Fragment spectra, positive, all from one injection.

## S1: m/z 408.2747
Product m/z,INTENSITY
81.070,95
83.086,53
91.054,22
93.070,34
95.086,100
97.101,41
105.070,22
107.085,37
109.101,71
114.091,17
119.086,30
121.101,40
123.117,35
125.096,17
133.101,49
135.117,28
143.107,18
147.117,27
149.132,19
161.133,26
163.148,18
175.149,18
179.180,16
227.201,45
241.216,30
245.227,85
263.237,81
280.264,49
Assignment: The ion is C23H38NO5+. Observed at 10.7 min.
Peak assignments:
81.070: C6H9+
83.086: C6H11+
91.054: C7H7+
93.070: C7H9+
95.086: C7H11+
97.101: C7H13+
105.070: C8H9+
107.085: C8H11+
109.101: C8H13+
114.091: C6H12NO+
119.086: C9H11+
121.101: C9H13+
123.117: C9H15+
125.096: C8H13O+
133.101: C10H13+
135.117: C10H15+
143.107: C8H15O2+
147.117: C11H15+
149.132: C11H17+
161.133: C12H17+
163.148: C12H19+
175.149: C13H19+
179.180: C13H23+
227.201: C14H27O2+ (C9H11NO3 lost)
241.216: C15H29O2+ (C8H9NO3 lost)
245.227: C18H29+ (C5H9NO5 lost)
263.237: C18H31O+ (C5H7NO4 lost)
280.264: C18H34NO+ (C5H4O4 lost)

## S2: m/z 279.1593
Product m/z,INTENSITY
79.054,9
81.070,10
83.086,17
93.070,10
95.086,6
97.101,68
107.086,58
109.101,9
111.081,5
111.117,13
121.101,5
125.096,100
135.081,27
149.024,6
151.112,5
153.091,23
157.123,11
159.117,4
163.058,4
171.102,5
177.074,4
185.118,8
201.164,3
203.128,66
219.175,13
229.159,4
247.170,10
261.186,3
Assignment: The ion is C16H23O4+. Observed at 10.3 min.
Peak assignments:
79.054: C6H7+
81.070: C6H9+ (C10H14O4 lost)
83.086: C6H11+ (C10H12O4 lost)
93.070: C7H9+ (C9H14O4 lost)
95.086: C7H11+ (C9H12O4 lost)
97.101: C7H13+ (C9H10O4 lost)
107.086: C8H11+ (C8H12O4 lost)
109.101: C8H13+ (C8H10O4 lost)
111.081: C7H11O+ (C9H12O3 lost)
111.117: C8H15+ (C8H8O4 lost)
121.101: C9H13+ (C7H10O4 lost)
125.096: C8H13O+ (C8H10O3 lost)
135.081: C9H11O+ (C7H12O3 lost)
149.024: C8H5O3+ (C8H18O lost)
151.112: C10H15O+ (C6H8O3 lost)
153.091: C9H13O2+ (C7H10O2 lost)
157.123: C9H17O2+ (C7H6O2 lost)
171.102: C9H15O3+ (C7H8O lost)
185.118: C10H17O3+ (C6H6O lost)
203.128: C10H19O4+ (C6H4 lost)

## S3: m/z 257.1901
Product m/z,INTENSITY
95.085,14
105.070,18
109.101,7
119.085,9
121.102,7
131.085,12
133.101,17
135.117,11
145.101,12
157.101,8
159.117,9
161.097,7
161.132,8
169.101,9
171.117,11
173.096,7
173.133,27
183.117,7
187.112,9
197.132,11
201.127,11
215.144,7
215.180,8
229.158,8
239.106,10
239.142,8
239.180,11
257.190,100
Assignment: The ion is C18H25O+. Observed at 10.8 min.
Peak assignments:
95.085: C7H11+ (C11H14O lost)
105.070: C8H9+ (C10H16O lost)
109.101: C8H13+ (C10H12O lost)
119.085: C9H11+ (C9H14O lost)
121.102: C9H13+ (C9H12O lost)
131.085: C10H11+ (C8H14O lost)
133.101: C10H13+ (C8H12O lost)
135.117: C10H15+ (C8H10O lost)
145.101: C11H13+ (C7H12O lost)
157.101: C12H13+ (C6H12O lost)
159.117: C12H15+ (C6H10O lost)
161.097: C11H13O+ (C7H12 lost)
161.132: C12H17+ (C6H8O lost)
169.101: C13H13+ (C5H12O lost)
171.117: C13H15+ (C5H10O lost)
173.096: C12H13O+ (C6H12 lost)
173.133: C13H17+ (C5H8O lost)
183.117: C14H15+ (C4H10O lost)
187.112: C13H15O+ (C5H10 lost)
197.132: C15H17+ (C3H8O lost)
201.127: C14H17O+ (C4H8 lost)
215.144: C15H19O+ (C3H6 lost)
215.180: C16H23+ (C2H2O lost)
229.158: C16H21O+ (C2H4 lost)
239.180: C18H23+ (H2O lost)
257.190: C18H25O+ (precursor)

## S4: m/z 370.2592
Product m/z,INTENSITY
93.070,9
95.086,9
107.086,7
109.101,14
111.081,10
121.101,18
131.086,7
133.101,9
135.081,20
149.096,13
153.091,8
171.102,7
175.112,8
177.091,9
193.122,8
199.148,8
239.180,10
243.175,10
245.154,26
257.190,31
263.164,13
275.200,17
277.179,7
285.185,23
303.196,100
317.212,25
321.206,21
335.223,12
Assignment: C20H36NO5+; most likely C20H32O5 as [M+NH4]+. No structure assigned. Observed at 9.8 min.
Peak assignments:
93.070: C7H9+
95.086: C7H11+
107.086: C8H11+
109.101: C8H13+
111.081: C7H11O+
121.101: C9H13+
131.086: C10H11+
133.101: C10H13+
135.081: C9H11O+
149.096: C10H13O+
153.091: C9H13O2+
171.102: C9H15O3+ (C11H21NO2 lost)
175.112: C12H15O+ (C8H21NO4 lost)
177.091: C11H13O2+ (C9H23NO3 lost)
193.122: C12H17O2+ (C8H19NO3 lost)
199.148: C15H19+ (C5H17NO5 lost)
239.180: C18H23+ (C2H13NO5 lost)
243.175: C17H23O+ (C3H13NO4 lost)
257.190: C18H25O+ (C2H11NO4 lost)
275.200: C18H27O2+ (C2H9NO3 lost)
277.179: C17H25O3+ (C3H11NO2 lost)
285.185: C19H25O2+ (CH11NO3 lost)
303.196: C19H27O3+ (CH9NO2 lost)
317.212: C20H29O3+ (2 H2O + NH3 lost)
321.206: C19H29O4+ (CH7NO lost)
335.223: C20H31O4+ (H2O + NH3 lost)

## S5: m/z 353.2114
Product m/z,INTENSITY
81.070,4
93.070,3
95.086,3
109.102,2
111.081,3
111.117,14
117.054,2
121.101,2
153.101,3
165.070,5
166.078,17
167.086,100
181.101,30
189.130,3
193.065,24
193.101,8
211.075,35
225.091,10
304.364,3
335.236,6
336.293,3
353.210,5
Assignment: The ion is C23H29O3+. Observed at 11.2 min.
Peak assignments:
111.117: C8H15+
165.070: C13H9+ (C10H20O3 lost)
166.078: C13H10+•
167.086: C13H11+ (C10H18O3 lost)
181.101: C14H13+ (C9H16O3 lost)
193.065: C14H9O+ (C9H20O2 lost)
193.101: C15H13+ (C8H16O3 lost)
211.075: C14H11O2+ (C9H18O lost)
225.091: C15H13O2+ (C8H16O lost)
353.210: C23H29O3+ (precursor)

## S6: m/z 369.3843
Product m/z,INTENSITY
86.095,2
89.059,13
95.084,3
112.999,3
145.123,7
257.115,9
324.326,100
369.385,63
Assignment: C23H49N2O+; most likely C23H48N2O as [M+H]+. No structure assigned. Observed at 10.6 min.
Peak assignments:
324.326: C21H42NO+ (C2H7N lost)
369.385: C23H49N2O+ (precursor)
Candidates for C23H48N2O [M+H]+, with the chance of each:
Stearamidopropyl dimethylamine, CCCCCCCCCCCCCCCCCC(=O)NCCCN(C)C 0.38
N-[3-(dimethylamino)propyl]-16-methylheptadecanamide, CC(C)CCCCCCCCCCCCCCC(=O)NCCCN(C)C 0.04
something else 0.58

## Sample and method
Source given for the study: environmental samples
Mass spectrometer: Q Exactive
Study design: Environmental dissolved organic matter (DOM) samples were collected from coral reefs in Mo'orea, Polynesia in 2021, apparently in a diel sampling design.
Material: reef water dissolved organic matter
Setting: coral reef
Data set: Moorea2021 Diel PearlJam Recharge
Accession: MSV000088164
